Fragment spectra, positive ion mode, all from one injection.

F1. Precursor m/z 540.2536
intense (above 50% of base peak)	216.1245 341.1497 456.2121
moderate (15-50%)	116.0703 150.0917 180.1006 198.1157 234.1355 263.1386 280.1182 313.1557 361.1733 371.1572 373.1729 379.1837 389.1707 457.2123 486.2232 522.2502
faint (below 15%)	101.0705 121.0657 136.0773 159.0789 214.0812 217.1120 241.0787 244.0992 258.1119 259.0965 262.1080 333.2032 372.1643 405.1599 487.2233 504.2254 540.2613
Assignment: C25H38N3O10+; most likely C25H37N3O10 as [M+H]+. No structure assigned. Retention 1.8 min.
Fragment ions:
  101.0705: C4H9N2O+
  116.0703: C5H10NO2+
  121.0657: C8H9O+
  150.0917: C9H12NO+
  180.1006: C10H14NO2+
  198.1157: C13H14N2+•
  214.0812: C8H12N3O4+
  216.1245: C13H16N2O+•
  234.1355: C13H18N2O2+•
  258.1119: C15H16NO3+
  259.0965: C15H15O4+
  262.1080: C14H16NO4+
  263.1386: C14H19N2O3+
  280.1182: C14H18NO5+
  361.1733: C19H25N2O5+
  371.1572: C17H25NO8+•
  372.1643: C17H26NO8+
  373.1729: C20H25N2O5+
  379.1837: C19H27N2O6+
  389.1707: C20H25N2O6+
  456.2121: C24H30N3O6+ (loss of CH8O4)
  486.2232: C25H32N3O7+ (loss of 3 H2O)
Structure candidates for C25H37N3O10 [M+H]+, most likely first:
  CC(C)C(NCC(=O)C(O)C(O)C(O)CO)C(=O)NC(Cc1ccc(O)cc1)C(=O)N1CCCC1C(=O)O (in silico) 14%
  CC(C)C(NC(=O)C(Cc1ccc(O)cc1)NCC(=O)C(O)C(O)C(O)CO)C(=O)N1CCCC1C(=O)O (in silico) 3%
  not listed 83%

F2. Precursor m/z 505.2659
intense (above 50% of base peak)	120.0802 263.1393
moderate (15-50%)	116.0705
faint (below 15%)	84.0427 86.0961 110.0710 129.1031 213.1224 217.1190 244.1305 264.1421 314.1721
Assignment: C25H37N4O7+; most likely C25H36N4O7 as [M+H]+. No structure assigned. Retention 2.3 min.
Fragment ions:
  86.0961: C5H12N+
  110.0710: C5H8N3+
  116.0705: C5H10NO2+
  120.0802: C8H10N+
  129.1031: C6H13N2O+
  213.1224: C10H17N2O3+
  217.1190: C9H17N2O4+
  263.1393: C14H19N2O3+

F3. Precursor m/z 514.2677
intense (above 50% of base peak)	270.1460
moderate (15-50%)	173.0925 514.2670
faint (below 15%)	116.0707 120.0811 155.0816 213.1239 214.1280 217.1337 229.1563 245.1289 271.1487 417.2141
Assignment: C26H36N5O6+; most likely C26H35N5O6 as [M+H]+. No structure assigned. Retention 2.5 min.
Fragment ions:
  116.0707: C5H10NO2+
  120.0811: C8H10N+
  155.0816: C7H11N2O2+
  173.0925: C7H13N2O3+
  213.1239: C10H17N2O3+
  214.1280: C8H16N5O2+
  217.1337: C13H17N2O+
  245.1289: C14H17N2O2+
  417.2141: C21H29N4O5+ (loss of C5H7NO)
  514.2670: precursor
Structure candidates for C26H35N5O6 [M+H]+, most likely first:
  O=C(NC(Cc1ccccc1)C(=O)N1CCCC1C(=O)NCC(=O)N1CCCC1C(=O)O)C1CCCN1 (in silico) 22%
  not listed 78%

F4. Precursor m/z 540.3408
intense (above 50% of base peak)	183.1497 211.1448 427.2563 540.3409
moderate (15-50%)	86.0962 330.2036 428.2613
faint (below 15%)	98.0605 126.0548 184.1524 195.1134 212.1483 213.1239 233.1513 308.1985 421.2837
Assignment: C26H46N5O7+; most likely C26H45N5O7 as [M+H]+. No structure assigned. Retention 2.5 min.
Fragment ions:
  86.0962: C5H12N+
  98.0605: C5H8NO+
  126.0548: C6H8NO2+
  183.1497: C10H19N2O+
  195.1134: C10H15N2O2+
  211.1448: C11H19N2O2+
  213.1239: C10H17N2O3+
  540.3409: precursor
Structure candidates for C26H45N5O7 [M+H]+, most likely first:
  CCC(C)C(N)C(=O)N1CCCC1C(=O)N1CCCC1C(=O)NC(CC(C)C)C(=O)NC(C(=O)O)C(C)O 46%
  CCC(C)C(N)C(=O)N1CCCC1C(=O)N1CCCC1C(=O)NC(C(=O)NC(C(=O)O)C(C)O)C(C)CC (in silico) 4%
  CC(C)CC(N)C(=O)N1CCCC1C(=O)N1CCCC1C(=O)NC(CC(C)C)C(=O)NC(C(=O)O)C(C)O (in silico) 3%
  not listed 47%

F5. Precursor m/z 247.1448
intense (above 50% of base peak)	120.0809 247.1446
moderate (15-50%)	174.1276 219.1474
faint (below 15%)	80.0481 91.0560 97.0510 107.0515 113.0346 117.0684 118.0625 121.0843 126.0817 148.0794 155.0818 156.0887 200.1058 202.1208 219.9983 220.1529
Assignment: Ion formula C14H19N2O2+; adduct and structure open. Likely class: Carboxylic acids and derivatives. Retention 2.7 min.
Fragment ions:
  80.0481: C5H6N+
  113.0346: C4H5N2O2+
  117.0684: C9H9+
  120.0809: C8H10N+
  155.0818: C7H11N2O2+ (loss of C7H8)
  174.1276: C12H16N+ (loss of C2H3NO2)
  200.1058: C13H14NO+ (loss of CH5NO)
  202.1208: C13H16NO+ (loss of CH3NO)
  219.1474: C13H19N2O+ (loss of CO)
  247.1446: precursor

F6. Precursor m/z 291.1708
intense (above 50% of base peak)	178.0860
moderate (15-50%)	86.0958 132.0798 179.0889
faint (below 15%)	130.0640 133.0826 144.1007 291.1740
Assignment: C16H23N2O3+; most likely C16H22N2O3 as [M+H]+. No structure assigned. Retention 2.8 min.
Fragment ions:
  86.0958: C5H12N+
  130.0640: C9H8N+
  132.0798: C9H10N+
  144.1007: C7H14NO2+
  178.0860: C10H12NO2+
Structure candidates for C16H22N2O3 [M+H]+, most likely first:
  CCC(C)C(N)C(=O)N1Cc2ccccc2CC1C(=O)O 16%
  CC(C)CC(N)C(=O)N1Cc2ccccc2CC1C(=O)O 12%
  not listed 72%

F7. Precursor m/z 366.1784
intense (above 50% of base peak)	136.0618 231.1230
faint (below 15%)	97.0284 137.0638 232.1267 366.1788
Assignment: C16H24N5O5+; most likely C16H23N5O5 as [M+H]+. No structure assigned. Likely class: Purine nucleosides. Retention 2.8 min.
Fragment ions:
  97.0284: C5H5O2+
  136.0618: C5H6N5+
  366.1788: precursor

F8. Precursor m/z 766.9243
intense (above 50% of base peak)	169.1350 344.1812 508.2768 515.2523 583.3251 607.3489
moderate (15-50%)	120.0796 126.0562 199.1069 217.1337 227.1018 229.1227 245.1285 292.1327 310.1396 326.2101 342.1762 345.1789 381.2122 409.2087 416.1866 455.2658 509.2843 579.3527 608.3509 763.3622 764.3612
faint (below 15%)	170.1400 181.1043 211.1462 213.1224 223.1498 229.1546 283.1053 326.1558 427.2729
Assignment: Not annotated. Retention 3.1 min.

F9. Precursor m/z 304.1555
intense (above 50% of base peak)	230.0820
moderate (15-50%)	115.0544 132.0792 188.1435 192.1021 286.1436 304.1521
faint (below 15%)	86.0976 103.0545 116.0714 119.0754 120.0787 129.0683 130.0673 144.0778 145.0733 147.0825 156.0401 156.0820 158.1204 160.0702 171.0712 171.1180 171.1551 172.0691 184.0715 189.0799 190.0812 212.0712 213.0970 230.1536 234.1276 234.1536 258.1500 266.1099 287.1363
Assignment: Ion formula probably C17H22NO4+. Retention 3.1 min.
Fragment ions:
  103.0545: C8H7+
  115.0544: C9H7+
  116.0714: C5H10NO2+
  129.0683: C10H9+
  132.0792: C9H10N+
  188.1435: C13H18N+
  192.1021: C11H14NO2+
  230.0820: C13H12NO3+ (loss of C4H10O)
  230.1536: C15H20NO+ (loss of C2H2O3)
  258.1500: C16H20NO2+ (loss of CH2O2)
  286.1436: C17H20NO3+ (loss of H2O)
  304.1521: precursor

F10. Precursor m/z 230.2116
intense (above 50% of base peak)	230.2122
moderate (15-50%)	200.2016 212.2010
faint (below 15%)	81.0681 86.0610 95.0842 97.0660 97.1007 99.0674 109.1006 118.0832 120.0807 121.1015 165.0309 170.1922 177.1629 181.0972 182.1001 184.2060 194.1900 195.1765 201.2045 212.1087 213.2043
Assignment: C13H28NO2+; most likely C13H27NO2 as [M+H]+. No structure assigned. Retention 3.1 min.
Fragment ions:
  86.0610: C4H8NO+
  95.0842: C7H11+
  97.1007: C7H13+
  109.1006: C8H13+
  121.1015: C9H13+
  177.1629: C13H21+ (loss of 2 H2O + NH3)
  184.2060: C12H26N+ (loss of CH2O2)
  194.1900: C13H24N+ (loss of 2 H2O)
  200.2016: C12H26NO+ (loss of CH2O)
  212.2010: C13H26NO+ (loss of H2O)
  230.2122: precursor
Structure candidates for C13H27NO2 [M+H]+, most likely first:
  CCCCCCCCCCC(=O)C(N)CO (in silico) 14%
  not listed 86%

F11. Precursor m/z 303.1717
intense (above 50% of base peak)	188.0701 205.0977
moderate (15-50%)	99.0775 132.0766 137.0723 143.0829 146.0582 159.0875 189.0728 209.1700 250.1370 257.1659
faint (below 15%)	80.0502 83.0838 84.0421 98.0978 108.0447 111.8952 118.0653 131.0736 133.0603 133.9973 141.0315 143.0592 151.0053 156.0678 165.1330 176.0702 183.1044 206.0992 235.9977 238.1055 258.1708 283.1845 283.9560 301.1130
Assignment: C17H23N2O3+; most likely C17H22N2O3 as [M+H]+. No structure assigned. Likely class: Carboxylic acids and derivatives. Retention 3.2 min.
Fragment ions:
  80.0502: C5H6N+
  108.0447: C6H6NO+
  118.0653: C8H8N+
  131.0736: C9H9N+•
  133.0603: C4H9N2O3+
  143.0592: C9H7N2+
  156.0678: C10H8N2+•
  176.0702: C10H10NO2+
  183.1044: C13H13N+•
  188.0701: C11H10NO2+
  205.0977: C11H13N2O2+ (loss of C6H10O)
  257.1659: C16H21N2O+ (loss of CH2O2)
Structure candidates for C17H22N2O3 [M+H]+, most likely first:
  2-(hexanoylamino)-3-(1H-indol-3-yl)propanoic acid, CCCCCC(=O)NC(Cc1c[nH]c2ccccc12)C(=O)O (in silico) 11%
  3-(1H-indol-3-yl)-2-(4-methylpentanoylamino)propanoic acid, CC(C)CCC(=O)NC(Cc1c[nH]c2ccccc12)C(=O)O (in silico) 6%
  3-(1H-indol-3-yl)-2-(3-methylpentanoylamino)propanoic acid, CCC(C)CC(=O)NC(Cc1c[nH]c2ccccc12)C(=O)O 3%
  not listed 80%

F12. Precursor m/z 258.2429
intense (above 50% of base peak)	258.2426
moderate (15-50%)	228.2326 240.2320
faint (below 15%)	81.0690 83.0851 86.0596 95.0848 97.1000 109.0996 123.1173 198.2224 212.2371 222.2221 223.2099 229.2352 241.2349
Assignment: C15H32NO2+; most likely C15H31NO2 as [M+H]+. No structure assigned. Retention 3.5 min.
Fragment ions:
  81.0690: C6H9+
  83.0851: C6H11+
  86.0596: C4H8NO+
  95.0848: C7H11+
  97.1000: C7H13+
  109.0996: C8H13+
  123.1173: C9H15+
  198.2224: C13H28N+ (loss of C2H4O2)
  212.2371: C14H30N+ (loss of CH2O2)
  222.2221: C15H28N+ (loss of 2 H2O)
  228.2326: C14H30NO+ (loss of CH2O)
  240.2320: C15H30NO+ (loss of H2O)
  258.2426: precursor

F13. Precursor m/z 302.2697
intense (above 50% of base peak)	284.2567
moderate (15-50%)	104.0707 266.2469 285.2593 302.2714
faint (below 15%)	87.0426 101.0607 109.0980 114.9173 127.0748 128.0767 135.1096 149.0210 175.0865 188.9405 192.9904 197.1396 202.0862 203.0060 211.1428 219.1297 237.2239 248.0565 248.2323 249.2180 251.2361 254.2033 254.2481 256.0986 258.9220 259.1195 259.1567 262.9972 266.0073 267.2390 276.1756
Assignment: Ion formula C17H36NO3+; adduct and structure open. Retention 3.6 min.
Fragment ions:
  87.0426: C4H7O2+
  104.0707: C4H10NO2+
  127.0748: C7H11O2+
  254.2481: C16H32NO+ (loss of CH4O2)
  266.2469: C17H32NO+ (loss of 2 H2O)
  284.2567: C17H34NO2+ (loss of H2O)
  302.2714: precursor

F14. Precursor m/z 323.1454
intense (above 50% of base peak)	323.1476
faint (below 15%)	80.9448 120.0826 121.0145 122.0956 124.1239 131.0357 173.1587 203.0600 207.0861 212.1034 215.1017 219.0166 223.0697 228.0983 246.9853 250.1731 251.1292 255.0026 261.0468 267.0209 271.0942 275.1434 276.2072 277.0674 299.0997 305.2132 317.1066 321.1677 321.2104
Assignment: Not annotated. Retention 3.7 min.

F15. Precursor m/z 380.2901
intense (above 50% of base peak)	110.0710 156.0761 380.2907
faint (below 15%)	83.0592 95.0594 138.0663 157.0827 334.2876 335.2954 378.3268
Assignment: C21H38N3O3+; most likely C21H37N3O3 as [M+H]+. No structure assigned. Likely class: Carboxylic acids and derivatives. Retention 3.9 min.
Fragment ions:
  83.0592: C4H7N2+
  95.0594: C5H7N2+
  110.0710: C5H8N3+
  138.0663: C6H8N3O+
  156.0761: C6H10N3O2+
  380.2907: precursor
Structure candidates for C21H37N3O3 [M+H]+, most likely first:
  3-(1H-imidazol-5-yl)-2-(pentadecanoylamino)propanoic acid, CCCCCCCCCCCCCCC(=O)NC(Cc1cnc[nH]1)C(=O)O (in silico) 9%
  His-C15:0, CCCCCCCCCCCCCCC(=O)NC(Cc1ncc[nH]1)C(=O)O 5%
  not listed 86%

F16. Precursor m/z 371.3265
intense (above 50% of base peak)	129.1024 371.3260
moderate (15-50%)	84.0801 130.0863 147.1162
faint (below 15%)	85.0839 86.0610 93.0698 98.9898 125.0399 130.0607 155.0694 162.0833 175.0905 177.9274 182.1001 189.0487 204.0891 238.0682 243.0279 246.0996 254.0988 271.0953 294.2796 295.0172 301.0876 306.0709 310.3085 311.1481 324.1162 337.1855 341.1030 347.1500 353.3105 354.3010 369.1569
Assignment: Ion formula C21H43N2O3+; adduct and structure open. Retention 3.9 min.
Fragment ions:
  84.0801: C5H10N+
  86.0610: C4H8NO+
  93.0698: C7H9+
  129.1024: C6H13N2O+
  130.0863: C6H12NO2+
  147.1162: C11H15+
  155.0694: C8H11O3+
  294.2796: C19H36NO+ (loss of C2H7NO2)
  310.3085: C20H40NO+ (loss of CH3NO2)
  354.3010: C21H40NO3+ (loss of NH3)
  371.3260: precursor

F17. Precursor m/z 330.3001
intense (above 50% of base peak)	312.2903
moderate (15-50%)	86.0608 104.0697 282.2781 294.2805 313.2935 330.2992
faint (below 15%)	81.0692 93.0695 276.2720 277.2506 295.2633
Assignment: C19H40NO3+; most likely C19H39NO3 as [M+H]+. No structure assigned. Retention 4.1 min.
Fragment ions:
  81.0692: C6H9+
  86.0608: C4H8NO+
  93.0695: C7H9+
  104.0697: C4H10NO2+
  277.2506: C19H33O+ (loss of 2 H2O + NH3)
  282.2781: C18H36NO+ (loss of CH4O2)
  294.2805: C19H36NO+ (loss of 2 H2O)
  295.2633: C19H35O2+ (loss of H2O + NH3)
  312.2903: C19H38NO2+ (loss of H2O)
  330.2992: precursor

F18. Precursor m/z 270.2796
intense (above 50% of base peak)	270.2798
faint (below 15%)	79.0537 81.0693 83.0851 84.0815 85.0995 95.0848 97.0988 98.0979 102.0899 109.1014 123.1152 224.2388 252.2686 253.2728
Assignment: Ion formula C17H36NO+; adduct and structure open. Retention 4.3 min.
Fragment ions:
  79.0537: C6H7+
  81.0693: C6H9+
  83.0851: C6H11+
  84.0815: C5H10N+
  95.0848: C7H11+
  102.0899: C5H12NO+
  109.1014: C8H13+
  252.2686: C17H34N+ (loss of H2O)
  270.2798: precursor

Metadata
Species named by the depositors: Homo sapiens
MS platform: maXis
Run details: extract: SPE, 100% methanol elution; setting: anaerobic; material: culture supernatant; method: C18 reverse phase, positive ESI, maXis Impact HD; medium: tryptic soy broth; strain: Bacteroides fragilis 3 1 12
Title: HMP cultures full set
Repository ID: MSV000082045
